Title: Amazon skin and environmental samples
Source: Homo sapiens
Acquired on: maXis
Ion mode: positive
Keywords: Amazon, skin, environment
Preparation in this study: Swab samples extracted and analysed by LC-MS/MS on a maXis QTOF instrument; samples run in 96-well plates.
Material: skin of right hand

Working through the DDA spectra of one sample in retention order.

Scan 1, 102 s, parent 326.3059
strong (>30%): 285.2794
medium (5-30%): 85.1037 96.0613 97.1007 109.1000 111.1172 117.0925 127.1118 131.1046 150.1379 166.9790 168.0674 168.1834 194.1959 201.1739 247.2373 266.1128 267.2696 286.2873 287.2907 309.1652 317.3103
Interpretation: Ion formula C20H40NO2+; adduct and structure open.
Assigned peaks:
97.1007 C7H13+
111.1172 C8H15+
127.1118 C8H15O+
267.2696 C18H35O+ (C2H5NO lost)
285.2794 C18H37O2+ (C2H3N lost)

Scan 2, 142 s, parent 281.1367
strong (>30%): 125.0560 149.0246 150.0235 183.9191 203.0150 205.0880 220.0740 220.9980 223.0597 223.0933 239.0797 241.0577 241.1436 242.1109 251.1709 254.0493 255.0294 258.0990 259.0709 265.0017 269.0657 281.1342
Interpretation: No confident match or formula.

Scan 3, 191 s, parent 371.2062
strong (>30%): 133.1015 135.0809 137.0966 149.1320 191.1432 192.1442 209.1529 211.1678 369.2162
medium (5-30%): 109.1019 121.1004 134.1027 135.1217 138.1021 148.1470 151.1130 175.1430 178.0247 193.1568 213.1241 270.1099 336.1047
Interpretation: Ion formula C19H31O7+; adduct and structure open.
Assigned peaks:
109.1019 C8H13+
121.1004 C9H13+
133.1015 C10H13+
135.0809 C9H11O+
137.0966 C9H13O+
149.1320 C11H17+
191.1432 C13H19O+
209.1529 C13H21O2+
270.1099 C13H18O6+•

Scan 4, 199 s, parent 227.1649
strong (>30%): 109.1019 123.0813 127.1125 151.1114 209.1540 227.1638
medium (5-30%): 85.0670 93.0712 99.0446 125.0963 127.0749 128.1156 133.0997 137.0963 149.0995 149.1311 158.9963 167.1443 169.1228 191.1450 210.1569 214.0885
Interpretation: Likely formula C13H22O3 ([M+H]+, ion C13H23O3+).
Assigned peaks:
99.0446 C5H7O2+
109.1019 C8H13+
123.0813 C8H11O+
125.0963 C8H13O+
127.0749 C7H11O2+
127.1125 C8H15O+
137.0963 C9H13O+ (C4H10O2 lost)
151.1114 C10H15O+ (C3H8O2 lost)
169.1228 C10H17O2+ (C3H6O lost)
209.1540 C13H21O2+ (H2O lost)
227.1638 C13H23O3+ (precursor)

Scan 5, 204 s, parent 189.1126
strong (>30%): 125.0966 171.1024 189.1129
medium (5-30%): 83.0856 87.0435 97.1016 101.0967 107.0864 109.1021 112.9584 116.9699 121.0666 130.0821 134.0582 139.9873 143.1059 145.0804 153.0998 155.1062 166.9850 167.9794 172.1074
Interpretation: Ion formula C9H17O4+; adduct and structure open.
Assigned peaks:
83.0856 C6H11+
87.0435 C4H7O2+
97.1016 C7H13+ (C2H4O4 lost)
101.0967 C6H13O+ (C3H4O3 lost)
107.0864 C8H11+ (CH6O4 lost)
109.1021 C8H13+ (CH4O4 lost)
125.0966 C8H13O+ (CH2O2 + H2O lost)
143.1059 C8H15O2+ (CH2O2 lost)
171.1024 C9H15O3+ (H2O lost)
189.1129 C9H17O4+ (precursor)

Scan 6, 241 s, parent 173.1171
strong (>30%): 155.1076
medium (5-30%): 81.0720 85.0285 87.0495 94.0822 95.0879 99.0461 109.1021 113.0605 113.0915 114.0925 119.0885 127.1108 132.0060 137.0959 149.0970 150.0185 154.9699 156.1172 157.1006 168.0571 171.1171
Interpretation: Likely formula C9H16O3 ([M+H]+, ion C9H17O3+).
Candidates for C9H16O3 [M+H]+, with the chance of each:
5-[(2S)-1-hydroxypropan-2-yl]-3,4-dimethyloxolan-2-one, CC(CO)C1OC(=O)C(C)C1C 0.07
4-hydroxy-4-(2-methylpropyl)oxan-2-one, CC(C)CC1(O)CCOC(=O)C1 0.03
not listed 0.90
Assigned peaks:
85.0285 C4H5O2+ (C5H12O lost)
109.1021 C8H13+ (CH2O2 + H2O lost)
113.0605 C6H9O2+ (C3H8O lost)
127.1108 C8H15O+ (CH2O2 lost)
137.0959 C9H13O+ (2 H2O lost)
155.1076 C9H15O2+ (H2O lost)

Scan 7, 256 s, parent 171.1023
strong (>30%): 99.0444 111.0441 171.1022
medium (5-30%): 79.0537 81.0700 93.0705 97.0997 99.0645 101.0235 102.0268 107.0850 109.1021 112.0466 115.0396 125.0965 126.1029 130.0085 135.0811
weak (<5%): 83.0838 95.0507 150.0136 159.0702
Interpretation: Ion formula C9H15O3+; adduct and structure open.
Assigned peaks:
79.0537 C6H7+ (C3H8O3 lost)
81.0700 C6H9+ (C3H6O3 lost)
93.0705 C7H9+ (C2H6O3 lost)
99.0444 C5H7O2+ (C4H8O lost)
101.0235 C4H5O3+ (C5H10 lost)
107.0850 C8H11+ (CH2O2 + H2O lost)
109.1021 C8H13+ (CH2O3 lost)
111.0441 C6H7O2+ (C3H8O lost)
115.0396 C5H7O3+ (C4H8 lost)
125.0965 C8H13O+ (CH2O2 lost)
135.0811 C9H11O+ (2 H2O lost)
171.1022 C9H15O3+ (precursor)

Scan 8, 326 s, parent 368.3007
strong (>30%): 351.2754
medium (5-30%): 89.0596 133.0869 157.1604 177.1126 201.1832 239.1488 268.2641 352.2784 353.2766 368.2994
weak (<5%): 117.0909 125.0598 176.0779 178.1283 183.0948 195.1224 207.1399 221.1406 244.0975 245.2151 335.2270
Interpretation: Likely formula C18H38O6 ([M+NH4]+, ion C18H42NO6+). Class: Organooxygen compounds.
Candidates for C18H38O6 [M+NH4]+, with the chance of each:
3,6,9,12,15-Pentaoxatricosan-1-ol, CCCCCCCCOCCOCCOCCOCCOCCO 0.27
CCC(C)CCCCOCCOCCOCCOCCOCCO 0.08
CC(C)CCCCCOCCOCCOCCOCCOCCO 0.05
CCCCC(C)CCOCCOCCOCCOCCOCCO 0.04
not listed 0.56
Assigned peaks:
89.0596 C4H9O2+
133.0869 C6H13O3+
177.1126 C8H17O4+
195.1224 C8H19O5+
239.1488 C10H23O6+
268.2641 C17H34NO+
351.2754 C18H39O6+ (NH3 lost)
368.2994 C18H42NO6+ (precursor)

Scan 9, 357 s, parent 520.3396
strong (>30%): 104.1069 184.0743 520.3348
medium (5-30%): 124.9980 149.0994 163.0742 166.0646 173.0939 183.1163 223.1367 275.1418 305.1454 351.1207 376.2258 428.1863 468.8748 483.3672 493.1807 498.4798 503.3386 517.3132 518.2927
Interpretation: lysophosphatidylcholine; LPC 18:2; C26H50NO7P; [M+H]+. The chain is known only by its carbons and double bonds.
Assigned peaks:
104.1069 C5H14NO+
166.0646 C12H8N+
183.1163 C14H15+
184.0743 C5H15NO4P+
376.2258 C18H35NO5P+
520.3348 C26H51NO7P+ (precursor)

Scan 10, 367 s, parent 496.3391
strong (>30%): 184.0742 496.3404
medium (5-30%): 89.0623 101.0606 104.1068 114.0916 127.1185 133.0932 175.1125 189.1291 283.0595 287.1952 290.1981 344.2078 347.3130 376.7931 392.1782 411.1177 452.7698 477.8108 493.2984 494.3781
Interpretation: [M+H]+ of LPC 16:0, C24H50NO7P (rule-based lipid annotation).
Assigned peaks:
101.0606 C5H9O2+
104.1068 C5H14NO+
114.0916 C6H12NO+
175.1125 C12H15O+
184.0742 C5H15NO4P+
496.3404 C24H51NO7P+ (precursor)

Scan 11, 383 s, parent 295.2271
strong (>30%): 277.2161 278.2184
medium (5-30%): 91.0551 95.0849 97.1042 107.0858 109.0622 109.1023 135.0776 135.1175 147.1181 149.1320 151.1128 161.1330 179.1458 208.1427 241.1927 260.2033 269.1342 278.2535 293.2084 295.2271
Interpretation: Ion formula C18H31O3+; adduct and structure open.
Assigned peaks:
91.0551 C7H7+
95.0849 C7H11+
107.0858 C8H11+
135.1175 C10H15+
149.1320 C11H17+
151.1128 C10H15O+
161.1330 C12H17+
277.2161 C18H29O2+ (H2O lost)
295.2271 C18H31O3+ (precursor)

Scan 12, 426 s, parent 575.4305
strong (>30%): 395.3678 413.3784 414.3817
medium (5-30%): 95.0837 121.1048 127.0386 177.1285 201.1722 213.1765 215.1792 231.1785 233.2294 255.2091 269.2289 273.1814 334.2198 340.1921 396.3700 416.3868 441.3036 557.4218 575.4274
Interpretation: Ion formula C35H59O6+; adduct and structure open.
Assigned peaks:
127.0386 C6H7O3+
177.1285 C12H17O+
215.1792 C16H23+
255.2091 C19H27+
395.3678 C29H47+
413.3784 C29H49O+
557.4218 C35H57O5+ (H2O lost)
575.4274 C35H59O6+ (precursor)

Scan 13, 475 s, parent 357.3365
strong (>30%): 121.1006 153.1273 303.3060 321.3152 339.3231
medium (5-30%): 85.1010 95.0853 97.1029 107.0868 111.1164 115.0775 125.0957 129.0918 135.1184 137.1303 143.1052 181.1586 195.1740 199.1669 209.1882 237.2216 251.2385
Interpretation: Likely formula C22H44O3 ([M+H]+, ion C22H45O3+). Class: Fatty Acyls.
Assigned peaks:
85.1010 C6H13+
95.0853 C7H11+
111.1164 C8H15+
121.1006 C9H13+
125.0957 C8H13O+
129.0918 C7H13O2+
153.1273 C10H17O+
181.1586 C12H21O+
195.1740 C13H23O+
303.3060 C22H39+ (3 H2O lost)
321.3152 C22H41O+ (2 H2O lost)

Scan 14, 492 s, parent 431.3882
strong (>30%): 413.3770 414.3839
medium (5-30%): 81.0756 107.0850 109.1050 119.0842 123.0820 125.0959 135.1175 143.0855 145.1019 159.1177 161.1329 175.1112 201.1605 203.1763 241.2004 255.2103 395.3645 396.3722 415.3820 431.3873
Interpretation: Likely formula C29H50O2 ([M+H]+, ion C29H51O2+). Class: Steroids and steroid derivatives.
Candidates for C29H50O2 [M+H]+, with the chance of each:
Ikshusterol, CCC(CCC(C)C1CCC2C3C(O)C=C4CC(O)CCC4(C)C3CCC12C)C(C)C 0.15
Stigmast-4-ene-3,6-diol, CCC(CCC(C)C1CCC2C3CC(O)C4=CC(O)CCC4(C)C3CCC12C)C(C)C 0.14
CCC(CCC(C)C1CCC2C3C=CC4(O)CC(O)CCC4(C)C3CCC12C)C(C)C 0.05
CCC(CCC(C)C1CCC2C1(C)CCC1C3(C)CCC(O)CC3=CCC12O)C(C)C 0.04
CCC(CCC(C)C1CCC2C3CCC4CC(O)CCC4(C)C34OC4CC12C)C(C)C 0.03
not listed 0.59
Assigned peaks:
107.0850 C8H11+
125.0959 C8H13O+
135.1175 C10H15+
143.0855 C11H11+
145.1019 C11H13+
159.1177 C12H15+
161.1329 C12H17+
175.1112 C12H15O+
413.3770 C29H49O+ (H2O lost)
414.3839 C29H50O+•
431.3873 C29H51O2+ (precursor)
